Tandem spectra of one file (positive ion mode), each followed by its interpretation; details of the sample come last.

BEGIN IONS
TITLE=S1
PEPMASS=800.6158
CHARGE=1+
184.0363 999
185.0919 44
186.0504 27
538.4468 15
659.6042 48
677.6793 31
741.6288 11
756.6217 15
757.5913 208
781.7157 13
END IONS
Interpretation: C45H87NO8P+; most likely C45H86NO8P as [M+H]+. No structure assigned. Estimated probability 0.96. Eluted at 21.8 min.
Peaks: m/z 184.0363 C4H11NO5P+

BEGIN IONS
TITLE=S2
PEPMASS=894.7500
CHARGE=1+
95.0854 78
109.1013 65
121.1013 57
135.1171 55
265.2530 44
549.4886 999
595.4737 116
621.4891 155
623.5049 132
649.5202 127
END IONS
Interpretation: [M+NH4]+ of TG 54:7, C57H96O6 (rule-based lipid annotation). Only the total of carbons and double bonds is known. Eluted at 27.0 min.
Peaks: m/z 649.5202 C43H69O4+; m/z 623.5049 C41H67O4+; m/z 621.4891 C41H65O4+; m/z 595.4737 C39H63O4+; m/z 549.4886 C35H65O4+; m/z 265.2530 C18H33O+; m/z 135.1171 C10H15+; m/z 121.1013 C9H13+; m/z 109.1013 C8H13+; m/z 95.0854 C7H11+

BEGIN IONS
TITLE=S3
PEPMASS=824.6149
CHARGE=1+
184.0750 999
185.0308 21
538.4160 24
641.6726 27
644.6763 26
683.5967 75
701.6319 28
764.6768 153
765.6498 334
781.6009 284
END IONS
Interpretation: The ion is C47H87NO8P+. Estimated probability 0.93. Eluted at 21.6 min.
Peaks: m/z 781.6009 C45H84NO7P+•; m/z 683.5967 C45H79O4+; m/z 184.0750 C12H10NO+

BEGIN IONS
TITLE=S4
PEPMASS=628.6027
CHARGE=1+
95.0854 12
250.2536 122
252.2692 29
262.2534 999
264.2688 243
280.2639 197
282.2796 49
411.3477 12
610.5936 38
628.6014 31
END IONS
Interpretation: The ion is C42H78NO2+. Estimated probability 1.00. Eluted at 23.7 min.
Peaks: m/z 628.6014 C42H78NO2+ (precursor); m/z 282.2796 C18H36NO+; m/z 280.2639 C18H34NO+; m/z 264.2688 C18H34N+; m/z 262.2534 C18H32N+; m/z 250.2536 C17H32N+

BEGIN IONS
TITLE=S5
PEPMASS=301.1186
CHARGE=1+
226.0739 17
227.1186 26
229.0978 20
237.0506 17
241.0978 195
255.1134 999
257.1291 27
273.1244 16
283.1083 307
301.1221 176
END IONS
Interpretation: C16H17N2O4+; most likely C16H16N2O4 as [M+H]+. No structure assigned. Estimated probability 0.86. Eluted at 2.4 min.
Peaks: m/z 301.1221 C16H17N2O4+ (precursor); m/z 283.1083 C16H15N2O3+ loss of H2O; m/z 255.1134 C15H15N2O2+ loss of CH2O2; m/z 241.0978 C14H13N2O2+ loss of C2H4O2
Possible structures for C16H16N2O4 [M+H]+ (probability): C=CC1=C(C)C(=CC2=C(C)C(=CCC(=O)O)C(=O)N2)NC1=O (in silico): 0.05; C=CC1=C(C)C(=O)NC1=CC1=C(C)C(=CCC(=O)O)C(=O)N1 (in silico): 0.05; none of these: 0.90

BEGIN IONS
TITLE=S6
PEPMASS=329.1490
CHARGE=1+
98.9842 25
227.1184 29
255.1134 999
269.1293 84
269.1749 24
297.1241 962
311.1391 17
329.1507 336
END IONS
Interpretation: C18H21N2O4+; most likely C18H20N2O4 as [M+H]+. No structure assigned. Estimated probability 0.94. Eluted at 3.3 min.
Peaks: m/z 329.1507 C18H21N2O4+ (precursor); m/z 297.1241 C17H17N2O3+ loss of CH4O; m/z 269.1293 C16H17N2O2+ loss of C2H4O2; m/z 255.1134 C15H15N2O2+ loss of C3H6O2
Possible structures for C18H20N2O4 [M+H]+ (probability): C=CC1=C(C)C(=O)NC1=Cc1[nH]c(C=O)c(CCC(=O)OC)c1C: 0.07; CCC1=C2CCc3c([nH]c(C=O)c3CCC(=O)OC)C=C2NC1=O: 0.07; C=CC1=C(C)C(=Cc2[nH]c(C=O)c(CCC(=O)OC)c2C)NC1=O: 0.07; none of these: 0.79

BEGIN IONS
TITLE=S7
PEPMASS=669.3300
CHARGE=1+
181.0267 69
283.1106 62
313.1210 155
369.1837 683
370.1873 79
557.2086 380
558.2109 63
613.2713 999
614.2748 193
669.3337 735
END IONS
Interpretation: Formula only (level 4): ion C36H42FN8O4+; adduct uncertain. Eluted at 8.2 min.
Peaks: m/z 669.3337 C36H42FN8O4+ (precursor); m/z 613.2713 C32H34FN8O4+ loss of C4H8; m/z 557.2086 C28H26FN8O4+

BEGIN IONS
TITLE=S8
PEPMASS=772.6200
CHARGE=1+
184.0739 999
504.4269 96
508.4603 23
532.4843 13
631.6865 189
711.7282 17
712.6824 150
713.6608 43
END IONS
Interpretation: Lipid: PC O-36:2 (C44H86NO7P, [M+H]+). Eluted at 22.7 min.
Peaks: m/z 184.0739 C5H15NO4P+

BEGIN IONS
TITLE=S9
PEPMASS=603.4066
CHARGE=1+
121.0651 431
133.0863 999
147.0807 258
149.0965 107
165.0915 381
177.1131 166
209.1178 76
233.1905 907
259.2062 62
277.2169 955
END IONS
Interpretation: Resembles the [M+H]+ spectrum of Nonoxynol-9 (CCCCCCCCCc1ccc(OCCOCCOCCOCCOCCOCCOCCOCCOCCO)cc1, m/z 617.4259); the precursor differs by -CH2. So [M+H]+ of C32H58O10. Likely change: one CH2 fewer (demethylated form or lower homolog). The link is tentative. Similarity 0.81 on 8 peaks. Eluted at 5.9 min.
Peaks: m/z 277.2169 C18H29O2+; m/z 233.1905 C16H25O+; m/z 209.1178 C12H17O3+; m/z 177.1131 C8H17O4+; m/z 165.0915 C10H13O2+; m/z 147.0807 C10H11O+; m/z 133.0863 C6H13O3+; m/z 121.0651 C8H9O+

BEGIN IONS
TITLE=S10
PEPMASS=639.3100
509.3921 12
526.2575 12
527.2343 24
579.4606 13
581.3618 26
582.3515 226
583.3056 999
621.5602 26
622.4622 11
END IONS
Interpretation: Not annotated. Eluted at 8.1 min.

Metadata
Species: Homo sapiens
Acquired on: LTQ Velos ETD
Study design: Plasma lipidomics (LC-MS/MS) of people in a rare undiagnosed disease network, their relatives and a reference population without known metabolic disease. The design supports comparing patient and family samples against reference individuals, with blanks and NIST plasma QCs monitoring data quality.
This injection: material: blood plasma; clinical group: reference population, no known metabolic disease; method: LC-MS/MS lipidomics positive mode
Data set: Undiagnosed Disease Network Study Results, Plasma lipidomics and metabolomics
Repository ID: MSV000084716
